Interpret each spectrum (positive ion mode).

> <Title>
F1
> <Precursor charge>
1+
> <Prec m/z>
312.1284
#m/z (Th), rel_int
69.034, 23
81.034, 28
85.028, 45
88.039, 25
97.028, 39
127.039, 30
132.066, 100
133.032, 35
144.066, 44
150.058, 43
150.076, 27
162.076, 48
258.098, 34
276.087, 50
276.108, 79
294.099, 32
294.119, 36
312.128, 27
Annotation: C11H22NO9+; most likely C11H21NO9 as [M+H]+. No structure assigned. Retention 0.3 min.
Fragment ions: 69.034 C4H5O+; 81.034 C5H5O+; 85.028 C4H5O2+; 88.039 C3H6NO2+; 97.028 C5H5O2+; 127.039 C6H7O3+ loss of C5H15NO6; 132.066 C5H10NO3+ loss of C6H12O6; 144.066 C6H10NO3+ loss of C5H12O6; 150.076 C5H12NO4+ loss of C6H10O5; 162.076 C6H12NO4+ loss of C5H10O5; 258.098 C11H16NO6+ loss of 3 H2O; 276.108 C11H18NO7+ loss of 2 H2O; 294.119 C11H20NO8+ loss of H2O; 312.128 C11H22NO9+ (precursor)

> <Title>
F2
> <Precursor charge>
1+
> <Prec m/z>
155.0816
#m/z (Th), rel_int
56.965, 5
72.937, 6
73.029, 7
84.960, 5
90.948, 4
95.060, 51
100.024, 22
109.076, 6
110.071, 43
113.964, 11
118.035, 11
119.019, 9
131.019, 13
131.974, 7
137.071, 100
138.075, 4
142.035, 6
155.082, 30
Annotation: C7H11N2O2+; most likely C7H10N2O2 as [M+H]+. No structure assigned. Retention 0.3 min.
Fragment ions: 73.029 C3H5O2+ loss of C4H6N2; 95.060 C5H7N2+ loss of C2H4O2; 109.076 C6H9N2+ loss of CH2O2; 137.071 C7H9N2O+ loss of H2O; 155.082 C7H11N2O2+ (precursor)

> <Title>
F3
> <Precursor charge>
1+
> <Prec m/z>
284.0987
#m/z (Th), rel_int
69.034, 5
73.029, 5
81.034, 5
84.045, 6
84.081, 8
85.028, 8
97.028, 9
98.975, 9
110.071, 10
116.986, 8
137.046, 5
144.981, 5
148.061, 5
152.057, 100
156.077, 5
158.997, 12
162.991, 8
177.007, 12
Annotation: The ion is C10H14N5O5+. Retention 0.3 min.
Fragment ions: 69.034 C4H5O+; 73.029 C3H5O2+; 81.034 C5H5O+; 84.045 C4H6NO+; 84.081 C5H10N+; 85.028 C4H5O2+ loss of C6H9N5O3; 97.028 C5H5O2+ loss of C5H9N5O3; 110.071 C5H8N3+ loss of C5H6N2O5; 137.046 C5H5N4O+ loss of C5H9NO4; 148.061 C5H10NO4+ loss of C5H4N4O; 152.057 C5H6N5O+ loss of C5H8O4; 156.077 C6H10N3O2+ loss of C4H4N2O3

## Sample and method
Source: Rattus norvegicus
Instrument: maXis
Method: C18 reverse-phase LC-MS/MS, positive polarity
Material: feces
Project: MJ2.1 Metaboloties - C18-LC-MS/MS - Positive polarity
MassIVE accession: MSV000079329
